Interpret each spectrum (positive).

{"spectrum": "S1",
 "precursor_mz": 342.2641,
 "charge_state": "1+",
 "ms2": {"342.2648": [3, "C19H36NO4+ (precursor)"],"324.2536": [6, "C19H34NO3+"],"296.2587": 2,"149.1327": 3,"121.0691": 2,"120.0657": 100,"109.1011": 3,"106.0500": [11, "C3H8NO3+"],"102.0551": [29, "C4H8NO2+"]}}
Result: The ion is C19H36NO4+. Observed at 5.9 min.

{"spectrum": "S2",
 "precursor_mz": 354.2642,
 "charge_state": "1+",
 "ms2": {"354.2643": [13, "C20H36NO4+ (precursor)"],"336.2535": [6, "C20H34NO3+"],"308.9008": 6,"249.2218": 2,"235.2059": 3,"217.1955": [5, "C16H25+"],"175.1484": [6, "C13H19+"],"161.1325": [4, "C12H17+"],"149.1329": 4,"147.1171": 4,"135.1169": [5, "C10H15+"],"133.1013": 3,"123.1168": 4,"123.0804": 2,"121.1013": [5, "C9H13+"],"120.0657": 51,"119.0856": 3,"109.1013": [9, "C8H13+"],"107.0856": 3,"107.0533": 3,"106.0500": [100, "C3H8NO3+"],"102.0551": [14, "C4H8NO2+"]}}
Result: The ion is C20H36NO4+. Observed at 6.1 min.

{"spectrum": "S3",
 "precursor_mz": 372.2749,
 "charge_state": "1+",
 "ms2": {"355.2673": 4,"354.2645": [29, "C20H36NO4+"],"336.2536": [9, "C20H34NO3+"],"332.1813": 8,"288.1546": 6,"235.2061": [6, "C16H27O+"],"231.2113": 4,"217.1956": 10,"175.1483": [7, "C13H19+"],"161.1330": [4, "C12H17+"],"151.1485": 3,"149.1328": 4,"147.1171": 3,"135.1169": [5, "C10H15+"],"133.1015": [5, "C10H13+"],"123.1169": 3,"121.1014": [7, "C9H13+"],"120.0657": 90,"109.1014": [9, "C8H13+"],"107.0534": 3,"106.0500": [100, "C3H8NO3+"],"102.0551": [24, "C4H8NO2+"]}}
Result: The ion is C20H38NO5+. This ion alone may not settle the call. Observed at 6.1 min.

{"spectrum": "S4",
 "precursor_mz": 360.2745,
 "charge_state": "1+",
 "ms2": {"342.2645": [11, "C19H36NO4+"],"324.2538": [5, "C19H34NO3+"],"237.2216": 4,"120.0657": 14,"106.0500": [100, "C3H8NO3+"],"102.0551": 4}}
Result: Ion C19H38NO5+, likely [M+H]+ of C19H37NO5; structure open. Observed at 5.9 min.

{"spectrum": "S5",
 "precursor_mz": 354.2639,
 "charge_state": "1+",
 "ms2": {"354.2641": [9, "C20H36NO4+ (precursor)"],"336.2539": [6, "C20H34NO3+"],"331.9162": 2,"308.9008": 12,"308.2584": 3,"217.1957": [2, "C16H25+"],"135.1171": [5, "C10H15+"],"133.0861": 3,"123.1171": [2, "C9H15+"],"123.0805": [4, "C8H11O+"],"121.1013": [5, "C9H13+"],"120.0657": 100,"109.1013": [3, "C8H13+"],"102.0551": [29, "C4H8NO2+"],"101.0600": 2}}
Result: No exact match. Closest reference: FA 14:1 amide of threonine ([M+H]+ 328.2482), shifted by +26.0157 (+C2H2). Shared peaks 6, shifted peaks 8. Ion C20H36NO4+, neutral C20H35NO4. Treat the relationship as a lead only. Observed at 5.7 min.

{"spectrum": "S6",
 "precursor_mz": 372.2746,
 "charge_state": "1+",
 "ms2": {"355.2678": 2,"354.2644": [17, "C20H36NO4+"],"336.2539": [6, "C20H34NO3+"],"217.1955": 4,"161.1328": 2,"135.1169": 3,"121.1013": 2,"121.0690": 2,"120.0657": 100,"109.1014": [2, "C8H13+"],"102.0551": [28, "C4H8NO2+"]}}
Result: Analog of Thr-C15:0 (CCCCCCCCCCCCCCC(=O)NC(C(=O)O)C(C)O); mass difference +27.9949, +CO. (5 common, 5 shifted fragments) Likely C20H37NO5, observed as [M+H]+. The link is tentative. Observed at 5.9 min.

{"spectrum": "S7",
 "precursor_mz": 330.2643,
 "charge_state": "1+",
 "ms2": {"313.2571": 14,"312.2538": [100, "C18H34NO3+"],"295.2269": [17, "C18H31O3+"],"294.2433": [8, "C18H32NO2+"],"277.2167": [19, "C18H29O2+"],"266.2482": [15, "C17H32NO+"],"257.1649": 6,"223.2060": [24, "C15H27O+"],"205.1954": [17, "C15H25+"],"185.1174": [8, "C10H17O3+"],"169.0863": [7, "C9H13O3+"],"149.1329": [11, "C11H17+"],"139.1119": [9, "C9H15O+"],"135.1169": [14, "C10H15+"],"123.1169": [14, "C9H15+"],"123.0804": [6, "C8H11O+"],"121.1014": [12, "C9H13+"],"113.0963": [12, "C7H13O+"],"111.0805": [6, "C7H11O+"],"109.1014": [19, "C8H13+"],"107.0856": [5, "C8H11+"],"104.0707": [7, "C4H10NO2+"]}}
Result: The ion is C18H36NO4+. Observed at 5.9 min.

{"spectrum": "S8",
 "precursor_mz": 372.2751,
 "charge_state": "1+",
 "ms2": {"355.2684": 3,"354.2644": [20, "C20H36NO4+"],"336.2540": [7, "C20H34NO3+"],"308.2585": [2, "C19H34NO2+"],"217.1955": 4,"135.1171": 3,"121.1012": 2,"121.0691": 3,"120.0657": 100,"109.1014": [2, "C8H13+"],"102.0551": [27, "C4H8NO2+"]}}
Result: Level 3: related to the [M+H]+ ion of Thr-C15:0, CCCCCCCCCCCCCCC(=O)NC(C(=O)O)C(C)O, with +CO (+27.9949 Da). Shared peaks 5, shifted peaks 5. That gives C20H37NO5 ([M+H]+). Treat the relationship as a lead only. Observed at 5.7 min.

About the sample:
Source: Bacillus sp. BK100
Mass spectrometer: Q Exactive
Preparation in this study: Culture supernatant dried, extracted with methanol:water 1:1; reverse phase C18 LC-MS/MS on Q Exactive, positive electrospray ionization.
Extract: methanol-water (1:1)
Material: culture supernatant
Method: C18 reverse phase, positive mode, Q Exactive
Medium: R2A
Strain: Bacillus sp. BK100
Project: Populus trees 153 microbial isolates
